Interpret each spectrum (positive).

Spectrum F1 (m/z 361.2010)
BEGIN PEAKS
361.202   100 C21H29O5+ precursor
343.191   63 C21H27O4+ loss of H2O
343.154   52
283.170   47 C19H23O2+ loss of C2H6O3
315.159   43 C19H23O4+ loss of C2H6O
297.185   42 C20H25O2+ loss of CH2O2 + H2O
315.196   35 C20H27O3+ loss of CH2O2
255.138   33 C17H19O2+ loss of C4H10O3
171.117   31 C13H15+ loss of C8H14O5
297.149   31 C19H21O3+ loss of C2H8O2
END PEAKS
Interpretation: The ion is C21H29O5+. Confidence 1.00. Retention time: 8.2 min.

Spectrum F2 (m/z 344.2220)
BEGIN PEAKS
344.223   100 C21H30NO3+ precursor
185.096   79 C13H13O+ loss of C8H17NO2
98.985   18
202.123   16 C13H16NO+ loss of C8H14O2
98.061   16 C5H8NO+
143.011   14
157.101   12
273.165   11 C21H21+ loss of H9NO3
312.199   8
326.214   8
END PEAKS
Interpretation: C21H30NO3+; most likely C21H29NO3 as [M+H]+. No structure assigned. Confidence 0.75. Retention time: 8.2 min.

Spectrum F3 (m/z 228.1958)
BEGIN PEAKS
95.086   100 C7H11+ loss of C6H15NO2
175.148   64 C13H19+ loss of 2 H2O + NH3
109.102   60 C8H13+ loss of C5H13NO2
81.070   40 C6H9+ loss of C7H17NO2
83.086   32 C6H11+ loss of C7H15NO2
193.159   27 C13H21O+ loss of H2O + NH3
97.102   25 C7H13+ loss of C6H13NO2
133.101   22 C10H13+ loss of C3H13NO2
119.086   17 C9H11+ loss of C4H15NO2
147.117   12 C11H15+ loss of C2H11NO2
END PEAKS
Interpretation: The ion is C13H26NO2+. Class: Fatty Acyls. Confidence 1.00. Retention time: 8.2 min.

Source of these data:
Source given for the study: environmental samples
MS platform: Q Exactive
Preparation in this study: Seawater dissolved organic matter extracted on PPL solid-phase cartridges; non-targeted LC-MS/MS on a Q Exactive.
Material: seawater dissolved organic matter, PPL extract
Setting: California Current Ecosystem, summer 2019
Extract: PPL solid-phase extraction
Study: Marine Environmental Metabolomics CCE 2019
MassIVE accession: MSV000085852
